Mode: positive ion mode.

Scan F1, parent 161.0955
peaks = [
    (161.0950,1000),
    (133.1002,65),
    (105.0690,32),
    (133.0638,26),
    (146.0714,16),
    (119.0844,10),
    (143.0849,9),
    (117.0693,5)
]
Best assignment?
Ion formula C11H13O+; adduct and structure open. Eluted at 15.0 min.
Fragment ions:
  105.0690 = C8H9+ (loss of C3H4O)
  117.0693 = C9H9+ (loss of C2H4O)
  119.0844 = C9H11+ (loss of C2H2O)
  133.0638 = C9H9O+ (loss of C2H4)
  133.1002 = C10H13+ (loss of CO)
  143.0849 = C11H11+ (loss of H2O)
  146.0714 = C10H10O+•
  161.0950 = C11H13O+ (precursor)

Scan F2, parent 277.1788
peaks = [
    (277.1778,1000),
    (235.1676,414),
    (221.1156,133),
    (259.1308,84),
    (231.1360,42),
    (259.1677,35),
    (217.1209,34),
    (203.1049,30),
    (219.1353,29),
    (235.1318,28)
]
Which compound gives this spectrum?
Ion formula C17H25O3+; adduct and structure open. Eluted at 14.8 min.
Fragment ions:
  203.1049 = C13H15O2+ (loss of C4H10O)
  217.1209 = C14H17O2+ (loss of C3H8O)
  221.1156 = C13H17O3+ (loss of C4H8)
  231.1360 = C15H19O2+ (loss of C2H6O)
  235.1318 = C14H19O3+ (loss of C3H6)
  235.1676 = C15H23O2+ (loss of C2H2O)
  259.1677 = C17H23O2+ (loss of H2O)
  277.1778 = C17H25O3+ (precursor)

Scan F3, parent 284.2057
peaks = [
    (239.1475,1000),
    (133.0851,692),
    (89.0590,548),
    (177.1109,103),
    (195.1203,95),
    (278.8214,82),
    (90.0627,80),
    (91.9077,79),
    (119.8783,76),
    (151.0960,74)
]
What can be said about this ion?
Ion C12H30NO6+, likely [M+NH4]+ of C12H26O6; structure open. Likely class: Organooxygen compounds. Eluted at 14.8 min.
Possible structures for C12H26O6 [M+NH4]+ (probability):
  3,6,9,12,15-Pentaoxaheptadecan-1-ol, CCOCCOCCOCCOCCOCCO (0.33)
  other (0.67)
Fragment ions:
  89.0590 = C4H9O2+ (loss of C8H21NO4)
  133.0851 = C6H13O3+ (loss of C6H17NO3)
  151.0960 = C6H15O4+ (loss of C6H15NO2)
  239.1475 = C10H23O6+ (loss of C2H7N)

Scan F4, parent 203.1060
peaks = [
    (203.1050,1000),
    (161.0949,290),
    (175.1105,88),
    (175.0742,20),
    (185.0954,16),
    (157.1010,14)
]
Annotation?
Ion formula C13H15O2+; adduct and structure open. Eluted at 14.5 min.
Fragment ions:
  157.1010 = C12H13+ (loss of CH2O2)
  161.0949 = C11H13O+ (loss of C2H2O)
  175.0742 = C11H11O2+ (loss of C2H4)
  175.1105 = C12H15O+ (loss of CO)
  185.0954 = C13H13O+ (loss of H2O)
  203.1050 = C13H15O2+ (precursor)

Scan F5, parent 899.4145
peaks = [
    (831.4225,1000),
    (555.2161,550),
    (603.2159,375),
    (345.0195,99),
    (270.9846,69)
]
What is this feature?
No annotation. Eluted at 13.9 min.

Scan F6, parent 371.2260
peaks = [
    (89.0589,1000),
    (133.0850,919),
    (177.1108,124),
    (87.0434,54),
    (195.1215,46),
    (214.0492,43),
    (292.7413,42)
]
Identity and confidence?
Octaethylene glycol, OCCOCCOCCOCCOCCOCCOCCOCCO or a close isomer (C16H34O9, [M+H]+). Likely class: Organooxygen compounds. Eluted at 15.0 min.
Possible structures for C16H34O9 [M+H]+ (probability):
  Octaethylene glycol, OCCOCCOCCOCCOCCOCCOCCOCCO (0.45)
  other (0.55)
Fragment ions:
  87.0434 = C4H7O2+
  89.0589 = C4H9O2+
  133.0850 = C6H13O3+
  177.1108 = C8H17O4+ (loss of C8H18O5)
  195.1215 = C8H19O5+ (loss of C8H16O4)

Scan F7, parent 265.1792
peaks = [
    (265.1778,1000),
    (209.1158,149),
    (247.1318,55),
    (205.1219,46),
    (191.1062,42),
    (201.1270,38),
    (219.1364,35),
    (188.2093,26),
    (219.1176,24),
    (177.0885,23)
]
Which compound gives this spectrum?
Ion formula C16H25O3+; adduct and structure open. Eluted at 15.9 min.
Possible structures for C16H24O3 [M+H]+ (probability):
  CCOC(=O)C1=C(C)OC(C)(C)C2CCC(C)=CC12 (0.09)
  7-methoxy-2,2,5-trimethyl-4-propyl-3,4-dihydrochromen-6-ol, CCCC1CC(C)(C)Oc2cc(OC)c(O)c(C)c21 (0.05)
  other (0.86)
Fragment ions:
  191.1062 = C12H15O2+ (loss of C4H10O)
  201.1270 = C14H17O+ (loss of C2H8O2)
  205.1219 = C13H17O2+ (loss of C3H8O)
  209.1158 = C12H17O3+ (loss of C4H8)
  219.1364 = C14H19O2+ (loss of C2H6O)
  265.1778 = C16H25O3+ (precursor)

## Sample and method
Source given for the study: environmental samples
MS platform: LTQ Orbitrap Elite
Material: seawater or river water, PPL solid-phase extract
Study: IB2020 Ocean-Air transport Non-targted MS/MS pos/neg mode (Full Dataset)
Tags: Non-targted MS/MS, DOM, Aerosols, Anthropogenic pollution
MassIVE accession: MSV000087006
